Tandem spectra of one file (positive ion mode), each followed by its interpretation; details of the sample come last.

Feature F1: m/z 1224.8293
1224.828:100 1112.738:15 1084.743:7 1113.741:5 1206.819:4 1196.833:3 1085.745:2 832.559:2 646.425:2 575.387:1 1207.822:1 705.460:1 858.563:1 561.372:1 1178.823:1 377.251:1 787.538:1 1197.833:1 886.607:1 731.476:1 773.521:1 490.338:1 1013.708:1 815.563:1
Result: Fragment formulas: 1206.819 C62H109N11NaO11+, 1196.833 C61H111N11NaO11+, 1178.823 C61H109N11NaO10+, 1112.738 C55H99N11NaO11+, 1084.743 C54H99N11NaO10+. Likely formula C62H111N11O12 ([M+Na]+, ion C62H111N11NaO12+). Confidence 1.00. Eluted at 471 s.
Chance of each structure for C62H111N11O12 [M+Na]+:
- CC=CCC(C)C(O)C1C(=O)NC(CC)C(=O)N(C)CC(=O)N(C)C(CC(C)C)C(=O)NC(C(C)C)C(=O)N(C)C(CC(C)C)C(=O)NC(C)C(=O)N(C)CC(=O)N(C)C(CC(C)C)C(=O)N(C)C(CC(C)C)C(=O)N(C)C(C(C)C)C(=O)N1C, p=0.08
- CC=CCC(C)C(O)C1C(=O)NC(CC)C(=O)N(C)CC(=O)N(C)C(C)C(=O)NC(C(C)C)C(=O)N(C)C(CC(C)C)C(=O)NC(CC(C)C)C(=O)NC(C)C(=O)N(C)C(CC(C)C)C(=O)N(C)C(CC(C)C)C(=O)N(C)C(C(C)C)C(=O)N1C, p=0.05
- CC=CCC(C)C(O)C1C(=O)NC(CC)C(=O)N(C)CC(=O)N(C)C(C(C)CC)C(=O)NC(C(C)C)C(=O)N(C)C(CC(C)C)C(=O)NC(C)C(=O)NC(C)C(=O)N(C)C(CC(C)C)C(=O)N(C)C(CC(C)C)C(=O)N(C)C(C(C)C)C(=O)N1C, p=0.05
- CC=CCC(C)C(O)C1C(=O)NC(CC)C(=O)N(C)CC(=O)N(CC)C(C(C)C)C(=O)NC(C(C)C)C(=O)N(C)C(CC(C)C)C(=O)NC(C)C(=O)NC(C)C(=O)N(C)C(CC(C)C)C(=O)N(C)C(CC(C)C)C(=O)N(C)C(C(C)C)C(=O)N1C, p=0.05
- none of these, p=0.77

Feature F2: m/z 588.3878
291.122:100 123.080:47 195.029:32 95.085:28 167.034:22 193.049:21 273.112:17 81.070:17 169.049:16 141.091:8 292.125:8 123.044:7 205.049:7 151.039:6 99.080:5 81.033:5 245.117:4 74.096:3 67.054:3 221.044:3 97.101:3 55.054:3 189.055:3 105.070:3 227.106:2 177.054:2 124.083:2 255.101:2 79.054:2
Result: Fragment formulas: 291.122 C16H19O5+, 195.029 C9H7O5+, 123.080 C8H11O+, 95.085 C7H11+. Likely formula C34H50O7 ([M+NH4]+, ion C34H54NO7+). Confidence 0.98. Eluted at 522 s.

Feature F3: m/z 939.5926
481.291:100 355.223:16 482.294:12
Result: Likely formula C28H42O5 ([2M+Na]+, ion C56H84NaO10+). Class: Prenol lipids. Another ion of the same compound would help confirm this. Confidence 0.90. Eluted at 477 s.

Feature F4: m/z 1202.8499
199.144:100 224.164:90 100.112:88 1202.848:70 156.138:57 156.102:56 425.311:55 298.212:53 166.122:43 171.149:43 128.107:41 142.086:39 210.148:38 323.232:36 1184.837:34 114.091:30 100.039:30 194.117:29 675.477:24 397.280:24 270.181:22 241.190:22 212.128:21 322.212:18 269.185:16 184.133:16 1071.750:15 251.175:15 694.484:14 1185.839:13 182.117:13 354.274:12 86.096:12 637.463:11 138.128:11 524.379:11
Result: The ion is C62H112N11O12+. Class: Peptidomimetics. Confidence 1.00. Eluted at 470 s.

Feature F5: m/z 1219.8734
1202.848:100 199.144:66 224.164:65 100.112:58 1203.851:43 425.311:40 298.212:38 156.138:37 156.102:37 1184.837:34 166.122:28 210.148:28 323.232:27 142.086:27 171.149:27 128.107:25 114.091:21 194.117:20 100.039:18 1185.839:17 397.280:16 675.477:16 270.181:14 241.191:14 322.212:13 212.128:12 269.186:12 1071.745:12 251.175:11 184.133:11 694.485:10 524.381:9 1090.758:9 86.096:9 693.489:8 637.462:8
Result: Likely formula C62H111N11O12 ([M+NH4]+, ion C62H115N12O12+). Class: Peptidomimetics. Confidence 0.98. Eluted at 471 s.

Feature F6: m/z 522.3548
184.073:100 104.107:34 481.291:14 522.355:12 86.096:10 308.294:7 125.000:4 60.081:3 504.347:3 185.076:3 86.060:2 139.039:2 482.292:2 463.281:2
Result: The ion is C26H53NO7P+. Class: Glycerophospholipids. Confidence 1.00. Eluted at 401 s.

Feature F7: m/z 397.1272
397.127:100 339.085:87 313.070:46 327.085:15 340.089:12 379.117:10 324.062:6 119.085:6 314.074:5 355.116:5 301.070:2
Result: The ion is C22H21O7+. Class: Anthracenes. Confidence 1.00. Eluted at 418 s.

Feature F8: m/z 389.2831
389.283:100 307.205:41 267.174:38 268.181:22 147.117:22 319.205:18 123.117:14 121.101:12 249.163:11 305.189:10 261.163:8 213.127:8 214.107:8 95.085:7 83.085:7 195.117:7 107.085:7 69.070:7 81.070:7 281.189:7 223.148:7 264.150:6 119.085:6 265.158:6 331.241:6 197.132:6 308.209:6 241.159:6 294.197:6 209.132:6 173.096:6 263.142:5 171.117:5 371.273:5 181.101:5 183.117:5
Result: Best ion formula, uncertain: C28H37O+. Another ion of the same compound would help confirm this. Confidence 0.76. Eluted at 537 s.

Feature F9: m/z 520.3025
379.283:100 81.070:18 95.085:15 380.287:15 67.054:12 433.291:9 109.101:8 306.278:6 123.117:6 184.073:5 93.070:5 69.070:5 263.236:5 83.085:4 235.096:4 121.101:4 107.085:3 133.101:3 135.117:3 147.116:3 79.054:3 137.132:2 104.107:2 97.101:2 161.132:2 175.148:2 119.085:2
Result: The ion is C25H47NO8P+. Class: Glycerophospholipids. Confidence 0.90. Eluted at 389 s.

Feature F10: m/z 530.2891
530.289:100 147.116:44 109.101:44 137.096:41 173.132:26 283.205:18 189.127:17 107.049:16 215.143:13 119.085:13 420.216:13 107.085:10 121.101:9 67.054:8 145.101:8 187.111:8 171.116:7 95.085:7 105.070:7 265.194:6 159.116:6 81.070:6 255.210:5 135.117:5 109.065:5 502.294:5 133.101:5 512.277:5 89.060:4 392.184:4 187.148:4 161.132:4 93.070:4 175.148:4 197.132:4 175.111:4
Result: The ion is best explained as C33H40NO5+. Eluted at 429 s.

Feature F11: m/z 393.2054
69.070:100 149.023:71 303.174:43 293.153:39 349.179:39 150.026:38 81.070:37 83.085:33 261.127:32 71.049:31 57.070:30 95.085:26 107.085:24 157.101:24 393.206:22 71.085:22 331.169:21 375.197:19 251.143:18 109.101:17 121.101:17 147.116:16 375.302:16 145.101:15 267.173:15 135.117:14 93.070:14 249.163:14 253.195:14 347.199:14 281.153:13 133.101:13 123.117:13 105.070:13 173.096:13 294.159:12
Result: The ion is best explained as C25H29O4+. Eluted at 396 s.

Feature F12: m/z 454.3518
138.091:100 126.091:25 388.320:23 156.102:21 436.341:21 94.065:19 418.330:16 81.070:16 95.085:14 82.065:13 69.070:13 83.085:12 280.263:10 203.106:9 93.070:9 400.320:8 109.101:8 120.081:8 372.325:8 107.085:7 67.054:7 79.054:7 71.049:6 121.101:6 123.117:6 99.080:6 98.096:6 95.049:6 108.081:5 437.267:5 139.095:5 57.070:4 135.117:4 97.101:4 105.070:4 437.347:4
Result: The ion is C26H48NO5+. Confidence 0.93. Eluted at 399 s.

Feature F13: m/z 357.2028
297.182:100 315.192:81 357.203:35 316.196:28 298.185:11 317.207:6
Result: Fragment formulas: 315.192 C18H28NaO3+, 297.182 C18H26NaO2+. Likely formula C20H30O4 ([M+Na]+, ion C20H30NaO4+). Confidence 0.95. Eluted at 401 s.

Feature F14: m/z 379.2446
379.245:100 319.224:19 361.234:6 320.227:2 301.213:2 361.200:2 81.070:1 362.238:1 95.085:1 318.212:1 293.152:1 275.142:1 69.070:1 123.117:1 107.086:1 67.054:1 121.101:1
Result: Peaks explained: 361.234 C20H34NaO4+, 319.224 C18H32NaO3+, 301.213 C18H30NaO2+, 95.085 C7H11+, 81.070 C6H9+. Likely formula C20H36O5 ([M+Na]+, ion C20H36NaO5+). Confidence 0.97. Eluted at 385 s.

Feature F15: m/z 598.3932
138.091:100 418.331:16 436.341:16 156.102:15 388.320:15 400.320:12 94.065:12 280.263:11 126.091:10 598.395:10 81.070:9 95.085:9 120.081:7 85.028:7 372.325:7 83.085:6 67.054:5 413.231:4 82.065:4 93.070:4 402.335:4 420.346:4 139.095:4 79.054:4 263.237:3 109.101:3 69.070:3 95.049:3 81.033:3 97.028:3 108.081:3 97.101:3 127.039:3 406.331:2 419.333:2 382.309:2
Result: Assigned ions: 436.341 C26H46NO4+, 418.331 C26H44NO3+, 138.091 C8H12NO+. Best ion formula, uncertain: C32H56NO9+. Confidence 0.82. Eluted at 403 s.

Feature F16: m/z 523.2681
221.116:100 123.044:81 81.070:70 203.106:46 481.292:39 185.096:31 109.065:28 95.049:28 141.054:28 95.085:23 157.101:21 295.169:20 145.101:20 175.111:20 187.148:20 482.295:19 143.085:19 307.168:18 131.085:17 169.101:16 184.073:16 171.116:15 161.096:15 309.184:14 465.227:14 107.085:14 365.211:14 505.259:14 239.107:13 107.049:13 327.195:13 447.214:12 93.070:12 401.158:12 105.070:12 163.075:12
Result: Assigned ions: 221.116 C13H17O3+, 203.106 C13H15O2+, 185.096 C13H13O+, 123.044 C7H7O2+, 109.065 C7H9O+, 81.070 C6H9+. Best ion formula, uncertain: C31H39O7+. Confidence 0.76. Eluted at 379 s.

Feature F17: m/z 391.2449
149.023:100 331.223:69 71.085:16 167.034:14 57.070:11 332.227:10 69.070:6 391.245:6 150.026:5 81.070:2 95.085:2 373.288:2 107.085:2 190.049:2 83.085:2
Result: Fragment formulas: 331.223 C19H32NaO3+, 149.023 C8H5O3+, 71.085 C5H11+. Likely formula C21H36O5 ([M+Na]+, ion C21H36NaO5+). Confidence 0.91. Eluted at 419 s.
Chance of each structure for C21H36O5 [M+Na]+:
- 1,2r-diacetoxy-4r-hydroxy-n-heptadeca-16-yne, C#CCCCCCCCCCCCC(O)CC(COC(C)=O)OC(C)=O, p=0.10
- [(2R,4R)-2-acetyloxy-1-hydroxyheptadec-16-yn-4-yl] acetate, C#CCCCCCCCCCCCC(CC(CO)OC(C)=O)OC(C)=O, p=0.10
- 1,4r-diacetoxy-2r-hydroxy-n-heptadec-16-yne, C#CCCCCCCCCCCCC(CC(O)COC(C)=O)OC(C)=O, p=0.04
- none of these, p=0.76

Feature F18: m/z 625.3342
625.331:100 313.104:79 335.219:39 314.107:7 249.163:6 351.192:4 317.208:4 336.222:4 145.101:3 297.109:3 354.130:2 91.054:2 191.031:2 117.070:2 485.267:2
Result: Peaks explained: 351.192 C21H28NaO3+, 335.219 C18H32NaO4+, 313.104 C16H18NaO5+, 249.163 C19H21+. Likely formula C34H50O9 ([M+Na]+, ion C34H50NaO9+). Confidence 0.97. Eluted at 386 s.

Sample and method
Species: Alternaria
MS platform: Q Exactive
Preparation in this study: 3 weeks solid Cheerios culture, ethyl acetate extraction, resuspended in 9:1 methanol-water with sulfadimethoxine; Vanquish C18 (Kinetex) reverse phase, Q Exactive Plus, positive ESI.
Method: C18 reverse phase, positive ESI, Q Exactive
Material: fungal culture extract
Extract: ethyl acetate
Time: 3 weeks
Dataset: Chemical and Genetic Fungal Diversity
Keywords: LCMS, ALTERNARIA
